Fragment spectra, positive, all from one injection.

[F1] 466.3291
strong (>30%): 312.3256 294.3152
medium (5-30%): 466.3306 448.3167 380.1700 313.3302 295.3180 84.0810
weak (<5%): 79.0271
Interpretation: Ion C23H49NO6P+, likely [M+H]+ of C23H48NO6P; structure open. Confidence 0.96. RT = 7.0 min.
Structure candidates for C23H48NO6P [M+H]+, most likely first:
9% CCCCCCCCC=CCCCCCCCCNCCOP(=O)(O)OCC(O)CO (in silico)
91% other
Peaks:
84.0810: C5H10N+
294.3152: C20H40N+ loss of C3H9O6P
312.3256: C20H42NO+ loss of C3H7O5P
466.3306: C23H49NO6P+ precursor

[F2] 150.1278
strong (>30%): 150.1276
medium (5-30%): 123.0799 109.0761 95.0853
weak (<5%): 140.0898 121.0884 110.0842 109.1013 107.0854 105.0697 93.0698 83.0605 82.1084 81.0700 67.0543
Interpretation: Composition C10H16N+; not identified further. Confidence 0.94. RT = 6.8 min.
Peaks:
67.0543: C5H7+ loss of C5H9N
81.0700: C6H9+ loss of C4H7N
93.0698: C7H9+ loss of C3H7N
95.0853: C7H11+ loss of C3H5N
105.0697: C8H9+ loss of C2H7N
107.0854: C8H11+ loss of C2H5N
109.1013: C8H13+ loss of C2H3N
121.0884: C8H11N+•
150.1276: C10H16N+ precursor

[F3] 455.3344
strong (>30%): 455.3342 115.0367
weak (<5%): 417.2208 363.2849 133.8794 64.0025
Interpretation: Composition C24H48NaO6+; not identified further. Confidence 0.91. RT = 7.0 min.
Peaks:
115.0367: C3H8NaO3+
455.3342: C24H48NaO6+ precursor

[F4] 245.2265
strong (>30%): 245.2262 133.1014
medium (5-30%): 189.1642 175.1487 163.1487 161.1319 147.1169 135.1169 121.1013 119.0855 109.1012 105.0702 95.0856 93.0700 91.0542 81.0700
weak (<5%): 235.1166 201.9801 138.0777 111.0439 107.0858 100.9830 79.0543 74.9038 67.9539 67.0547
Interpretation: Composition C18H29+; not identified further. Confidence 1.00. RT = 6.4 min.
Peaks:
67.0547: C5H7+ loss of C13H22
79.0543: C6H7+ loss of C12H22
81.0700: C6H9+ loss of C12H20
91.0542: C7H7+ loss of C11H22
93.0700: C7H9+ loss of C11H20
95.0856: C7H11+ loss of C11H18
105.0702: C8H9+ loss of C10H20
107.0858: C8H11+ loss of C10H18
109.1012: C8H13+ loss of C10H16
119.0855: C9H11+ loss of C9H18
121.1013: C9H13+ loss of C9H16
133.1014: C10H13+ loss of C8H16
135.1169: C10H15+ loss of C8H14
147.1169: C11H15+ loss of C7H14
161.1319: C12H17+ loss of C6H12
163.1487: C12H19+ loss of C6H10
175.1487: C13H19+ loss of C5H10
189.1642: C14H21+ loss of C4H8
245.2262: C18H29+ precursor

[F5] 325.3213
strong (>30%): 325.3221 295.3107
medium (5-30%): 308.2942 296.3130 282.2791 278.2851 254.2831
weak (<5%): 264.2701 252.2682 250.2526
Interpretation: Composition C20H41N2O+; not identified further. Confidence 0.99. RT = 6.6 min.
Peaks:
252.2682: C17H34N+ loss of C3H7NO
278.2851: C19H36N+ loss of CH5NO
282.2791: C18H36NO+ loss of C2H5N
295.3107: C19H39N2+ loss of CH2O
308.2942: C20H38NO+ loss of NH3
325.3221: C20H41N2O+ precursor

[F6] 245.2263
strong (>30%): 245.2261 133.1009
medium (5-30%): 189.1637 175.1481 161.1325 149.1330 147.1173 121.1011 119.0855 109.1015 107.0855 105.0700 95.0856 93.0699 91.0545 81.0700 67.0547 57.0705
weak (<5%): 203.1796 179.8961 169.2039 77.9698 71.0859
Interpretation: Composition C18H29+; not identified further. Confidence 1.00. RT = 7.1 min.
Peaks:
57.0705: C4H9+ loss of C14H20
67.0547: C5H7+ loss of C13H22
71.0859: C5H11+ loss of C13H18
81.0700: C6H9+ loss of C12H20
91.0545: C7H7+ loss of C11H22
93.0699: C7H9+ loss of C11H20
95.0856: C7H11+ loss of C11H18
105.0700: C8H9+ loss of C10H20
107.0855: C8H11+ loss of C10H18
109.1015: C8H13+ loss of C10H16
119.0855: C9H11+ loss of C9H18
121.1011: C9H13+ loss of C9H16
133.1009: C10H13+ loss of C8H16
147.1173: C11H15+ loss of C7H14
149.1330: C11H17+ loss of C7H12
161.1325: C12H17+ loss of C6H12
175.1481: C13H19+ loss of C5H10
189.1637: C14H21+ loss of C4H8
203.1796: C15H23+ loss of C3H6
245.2261: C18H29+ precursor

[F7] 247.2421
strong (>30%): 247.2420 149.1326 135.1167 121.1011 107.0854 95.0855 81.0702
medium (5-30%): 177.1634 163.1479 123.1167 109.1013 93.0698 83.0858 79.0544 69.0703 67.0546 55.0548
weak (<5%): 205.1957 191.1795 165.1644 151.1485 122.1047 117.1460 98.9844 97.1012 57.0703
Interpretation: Composition C18H31+; not identified further. Confidence 1.00. RT = 6.8 min.
Peaks:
55.0548: C4H7+ loss of C14H24
57.0703: C4H9+ loss of C14H22
67.0546: C5H7+ loss of C13H24
69.0703: C5H9+ loss of C13H22
79.0544: C6H7+ loss of C12H24
81.0702: C6H9+ loss of C12H22
83.0858: C6H11+ loss of C12H20
93.0698: C7H9+ loss of C11H22
95.0855: C7H11+ loss of C11H20
97.1012: C7H13+ loss of C11H18
107.0854: C8H11+ loss of C10H20
109.1013: C8H13+ loss of C10H18
121.1011: C9H13+ loss of C9H18
123.1167: C9H15+ loss of C9H16
135.1167: C10H15+ loss of C8H16
149.1326: C11H17+ loss of C7H14
151.1485: C11H19+ loss of C7H12
163.1479: C12H19+ loss of C6H12
165.1644: C12H21+ loss of C6H10
177.1634: C13H21+ loss of C5H10
191.1795: C14H23+ loss of C4H8
205.1957: C15H25+ loss of C3H6
247.2420: C18H31+ precursor

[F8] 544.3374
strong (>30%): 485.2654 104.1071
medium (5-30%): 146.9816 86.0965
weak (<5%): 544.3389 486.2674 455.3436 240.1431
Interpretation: Ion C26H52NNaO7P+, likely [M+Na]+ of C26H52NO7P; structure open. Class: Glycerophospholipids. Confidence 0.99. RT = 6.4 min.
Peaks:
86.0965: C5H12N+
104.1071: C5H14NO+
146.9816: C2H5NaO4P+
485.2654: C23H43NaO7P+ loss of C3H9N
544.3389: C26H52NNaO7P+ precursor

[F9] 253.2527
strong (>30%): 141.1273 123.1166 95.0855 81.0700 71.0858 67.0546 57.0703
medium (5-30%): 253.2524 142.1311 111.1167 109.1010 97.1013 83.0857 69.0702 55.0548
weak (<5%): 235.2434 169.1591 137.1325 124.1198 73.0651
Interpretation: Composition C17H33O+; not identified further. Class: Fatty Acyls. Confidence 1.00. RT = 7.1 min.
Peaks:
55.0548: C4H7+ loss of C13H26O
57.0703: C4H9+ loss of C13H24O
67.0546: C5H7+ loss of C12H26O
69.0702: C5H9+ loss of C12H24O
71.0858: C5H11+ loss of C12H22O
73.0651: C4H9O+ loss of C13H24
81.0700: C6H9+ loss of C11H24O
83.0857: C6H11+ loss of C11H22O
95.0855: C7H11+ loss of C10H22O
97.1013: C7H13+ loss of C10H20O
109.1010: C8H13+ loss of C9H20O
111.1167: C8H15+ loss of C9H18O
123.1166: C9H15+ loss of C8H18O
137.1325: C10H17+ loss of C7H16O
141.1273: C9H17O+ loss of C8H16
253.2524: C17H33O+ precursor

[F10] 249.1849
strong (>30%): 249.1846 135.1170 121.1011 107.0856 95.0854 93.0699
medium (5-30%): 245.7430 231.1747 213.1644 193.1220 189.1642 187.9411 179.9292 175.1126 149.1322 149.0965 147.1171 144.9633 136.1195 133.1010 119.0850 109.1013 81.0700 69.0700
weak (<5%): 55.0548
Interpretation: Composition C16H25O2+; not identified further. Confidence 1.00. RT = 6.7 min.
Peaks:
55.0548: C4H7+ loss of C12H18O2
69.0700: C5H9+ loss of C11H16O2
81.0700: C6H9+ loss of C10H16O2
93.0699: C7H9+ loss of C9H16O2
95.0854: C7H11+ loss of C9H14O2
107.0856: C8H11+ loss of C8H14O2
109.1013: C8H13+ loss of C8H12O2
119.0850: C9H11+ loss of C7H14O2
121.1011: C9H13+ loss of C7H12O2
133.1010: C10H13+ loss of C6H12O2
135.1170: C10H15+ loss of C6H10O2
147.1171: C11H15+ loss of C5H10O2
149.0965: C10H13O+ loss of C6H12O
149.1322: C11H17+ loss of C5H8O2
175.1126: C12H15O+ loss of C4H10O
189.1642: C14H21+ loss of C2H4O2
193.1220: C12H17O2+ loss of C4H8
213.1644: C16H21+ loss of 2 H2O
231.1747: C16H23O+ loss of H2O
249.1846: C16H25O2+ precursor

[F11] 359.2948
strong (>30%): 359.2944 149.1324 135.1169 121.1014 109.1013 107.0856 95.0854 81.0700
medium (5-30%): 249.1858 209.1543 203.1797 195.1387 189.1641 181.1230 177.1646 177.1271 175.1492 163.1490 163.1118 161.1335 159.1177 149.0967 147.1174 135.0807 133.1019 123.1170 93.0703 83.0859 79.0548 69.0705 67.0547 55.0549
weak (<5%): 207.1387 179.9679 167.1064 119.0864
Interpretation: Level 2: Lithocholic acid | C24H40O3 | [M+H-H2O]+ | CC(CCC(=O)O)C1CCC2C3CCC4CC(O)CCC4(C)C3CCC12C Regioisomers cannot be ruled out by MS2. Compound class: Steroids and steroid derivatives. RT = 6.6 min.
Peaks:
55.0549: C4H7+
67.0547: C5H7+
69.0705: C5H9+
79.0548: C6H7+
81.0700: C6H9+
83.0859: C6H11+
93.0703: C7H9+
95.0854: C7H11+
107.0856: C8H11+
109.1013: C8H13+
119.0864: C9H11+
121.1014: C9H13+
123.1170: C9H15+
133.1019: C10H13+
135.0807: C9H11O+
135.1169: C10H15+
147.1174: C11H15+
149.0967: C10H13O+
149.1324: C11H17+
159.1177: C12H15+
161.1335: C12H17+ loss of C12H22O2
163.1118: C11H15O+ loss of C13H24O
163.1490: C12H19+ loss of C12H20O2
167.1064: C10H15O2+ loss of C14H24
175.1492: C13H19+ loss of C11H20O2
177.1271: C12H17O+ loss of C12H22O
177.1646: C13H21+ loss of C11H18O2
181.1230: C11H17O2+ loss of C13H22
189.1641: C14H21+ loss of C10H18O2
195.1387: C12H19O2+ loss of C12H20
203.1797: C15H23+ loss of C9H16O2
207.1387: C13H19O2+ loss of C11H20
209.1543: C13H21O2+ loss of C11H18
249.1858: C16H25O2+ loss of C8H14
359.2944: C24H39O2+ precursor

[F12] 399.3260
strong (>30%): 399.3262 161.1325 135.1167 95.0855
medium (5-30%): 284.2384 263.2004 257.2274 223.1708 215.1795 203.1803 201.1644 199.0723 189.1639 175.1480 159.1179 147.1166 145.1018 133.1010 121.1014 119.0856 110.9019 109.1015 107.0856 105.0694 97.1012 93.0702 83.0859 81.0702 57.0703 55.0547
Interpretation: Composition C27H43O2+; not identified further. Class: Steroids and steroid derivatives. Confidence 1.00. RT = 6.7 min.
Peaks:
55.0547: C4H7+
57.0703: C4H9+
81.0702: C6H9+
83.0859: C6H11+
93.0702: C7H9+
95.0855: C7H11+
97.1012: C7H13+
105.0694: C8H9+
107.0856: C8H11+
109.1015: C8H13+
119.0856: C9H11+
121.1014: C9H13+
133.1010: C10H13+
135.1167: C10H15+
145.1018: C11H13+
147.1166: C11H15+
159.1179: C12H15+
161.1325: C12H17+
175.1480: C13H19+
189.1639: C14H21+
201.1644: C15H21+ loss of C12H22O2
203.1803: C15H23+ loss of C12H20O2
215.1795: C16H23+ loss of C11H20O2
257.2274: C19H29+ loss of C8H14O2
263.2004: C17H27O2+ loss of C10H16
399.3262: C27H43O2+ precursor

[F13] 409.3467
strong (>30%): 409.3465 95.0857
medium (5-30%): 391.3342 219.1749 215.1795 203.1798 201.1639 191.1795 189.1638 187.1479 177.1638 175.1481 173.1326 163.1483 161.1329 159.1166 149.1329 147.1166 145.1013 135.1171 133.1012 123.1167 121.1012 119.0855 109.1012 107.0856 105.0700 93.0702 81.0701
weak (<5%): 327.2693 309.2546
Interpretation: Composition C29H45O+; not identified further. Confidence 1.00. RT = 7.0 min.
Peaks:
81.0701: C6H9+
93.0702: C7H9+
95.0857: C7H11+
105.0700: C8H9+
107.0856: C8H11+
109.1012: C8H13+
119.0855: C9H11+
121.1012: C9H13+
123.1167: C9H15+
133.1012: C10H13+
135.1171: C10H15+
145.1013: C11H13+
147.1166: C11H15+
149.1329: C11H17+
159.1166: C12H15+
161.1329: C12H17+
163.1483: C12H19+
173.1326: C13H17+
175.1481: C13H19+
177.1638: C13H21+
187.1479: C14H19+
189.1638: C14H21+
191.1795: C14H23+
201.1639: C15H21+
203.1798: C15H23+
215.1795: C16H23+ loss of C13H22O
219.1749: C15H23O+ loss of C14H22
327.2693: C23H35O+ loss of C6H10
409.3465: C29H45O+ precursor

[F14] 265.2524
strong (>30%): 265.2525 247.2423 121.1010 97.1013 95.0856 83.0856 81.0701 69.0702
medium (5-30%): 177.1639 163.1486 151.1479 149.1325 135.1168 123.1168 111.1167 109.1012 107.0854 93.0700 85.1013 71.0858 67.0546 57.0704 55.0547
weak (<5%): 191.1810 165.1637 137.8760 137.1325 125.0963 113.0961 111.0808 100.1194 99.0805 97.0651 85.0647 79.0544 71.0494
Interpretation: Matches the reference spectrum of FA 18:1: C18H34O2, ion [M+H-H2O]+. RT = 6.8 min.
Peaks:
55.0547: C4H7+
57.0704: C4H9+
67.0546: C5H7+ loss of C13H26O
69.0702: C5H9+ loss of C13H24O
71.0494: C4H7O+ loss of C14H26
71.0858: C5H11+ loss of C13H22O
79.0544: C6H7+ loss of C12H26O
81.0701: C6H9+ loss of C12H24O
83.0856: C6H11+ loss of C12H22O
85.0647: C5H9O+ loss of C13H24
85.1013: C6H13+ loss of C12H20O
93.0700: C7H9+ loss of C11H24O
95.0856: C7H11+ loss of C11H22O
97.0651: C6H9O+ loss of C12H24
97.1013: C7H13+ loss of C11H20O
99.0805: C6H11O+ loss of C12H22
107.0854: C8H11+ loss of C10H22O
109.1012: C8H13+ loss of C10H20O
111.0808: C7H11O+ loss of C11H22
111.1167: C8H15+ loss of C10H18O
121.1010: C9H13+ loss of C9H20O
123.1168: C9H15+ loss of C9H18O
125.0963: C8H13O+ loss of C10H20
135.1168: C10H15+ loss of C8H18O
137.1325: C10H17+ loss of C8H16O
149.1325: C11H17+ loss of C7H16O
151.1479: C11H19+ loss of C7H14O
163.1486: C12H19+ loss of C6H14O
165.1637: C12H21+ loss of C6H12O
177.1639: C13H21+ loss of C5H12O
247.2423: C18H31+ loss of H2O
265.2525: C18H33O+ precursor

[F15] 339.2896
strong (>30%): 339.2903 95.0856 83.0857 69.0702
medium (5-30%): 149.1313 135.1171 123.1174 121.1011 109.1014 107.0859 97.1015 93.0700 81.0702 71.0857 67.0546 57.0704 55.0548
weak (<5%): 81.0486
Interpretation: Ion C21H39O3+, likely [M+H-H2O]+ of C21H40O4; structure open. Class: Glycerolipids. Confidence 0.97. RT = 6.6 min.
Peaks:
55.0548: C4H7+
57.0704: C4H9+
67.0546: C5H7+
69.0702: C5H9+
71.0857: C5H11+
81.0702: C6H9+
83.0857: C6H11+
93.0700: C7H9+
95.0856: C7H11+
97.1015: C7H13+
107.0859: C8H11+
109.1014: C8H13+
121.1011: C9H13+
123.1174: C9H15+
135.1171: C10H15+
339.2903: C21H39O3+ precursor

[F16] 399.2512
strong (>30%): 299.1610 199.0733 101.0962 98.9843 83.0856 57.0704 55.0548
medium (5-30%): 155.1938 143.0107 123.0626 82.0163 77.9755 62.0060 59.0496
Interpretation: [M+H]+ of C18H39O7P: Tri(butoxyethyl)phosphate, CCCCOCCOP(=O)(OCCOCCCC)OCCOCCCC. Class: Organic phosphoric acids and derivatives. Confidence 0.97. RT = 6.5 min.
Structure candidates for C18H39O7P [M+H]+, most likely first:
97% Tri(butoxyethyl)phosphate, CCCCOCCOP(=O)(OCCOCCCC)OCCOCCCC
3% other
Peaks:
55.0548: C4H7+
57.0704: C4H9+ (*CCCC)
59.0496: C3H7O+
83.0856: C6H11+
98.9843: H4O4P+
101.0962: C6H13O+ (*CCOCCCC)
143.0107: C2H8O5P+
199.0733: C6H16O5P+
299.1610: C12H28O6P+ (*OP(=O)(OCCOCCCC)OCCOCCCC)

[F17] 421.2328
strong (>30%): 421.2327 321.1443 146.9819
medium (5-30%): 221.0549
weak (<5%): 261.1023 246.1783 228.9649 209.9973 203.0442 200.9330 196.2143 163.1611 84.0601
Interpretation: Ion C18H39NaO7P+, likely [M+Na]+ of C18H39O7P; structure open. Confidence 0.99. RT = 6.5 min.
Structure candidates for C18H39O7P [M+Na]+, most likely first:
17% Tri(butoxyethyl)phosphate, CCCCOCCOP(=O)(OCCOCCCC)OCCOCCCC
83% other
Peaks:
146.9819: C2H5NaO4P+
203.0442: C6H13NaO4P+
221.0549: C6H15NaO5P+
321.1443: C12H27NaO6P+ loss of C6H12O
421.2327: C18H39NaO7P+ precursor

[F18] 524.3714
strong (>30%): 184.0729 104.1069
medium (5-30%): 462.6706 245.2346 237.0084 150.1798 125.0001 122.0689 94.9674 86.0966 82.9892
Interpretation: Level 3: LPC 18:0 | C26H54NO7P | [M+H]+. Branching and the place of the chain on the backbone are not determined. RT = 7.0 min.
Peaks:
82.9892: H4O3P+
86.0966: C5H12N+
104.1069: C5H14NO+
125.0001: C2H6O4P+
184.0729: C5H15NO4P+

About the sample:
Species: Rattus
Instrument: Q Exactive
Preparation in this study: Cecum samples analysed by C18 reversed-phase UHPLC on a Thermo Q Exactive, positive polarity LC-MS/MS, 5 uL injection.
Material: cecum
Method: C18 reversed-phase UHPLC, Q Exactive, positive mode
Dataset: SEED - Rat Cecum
Repository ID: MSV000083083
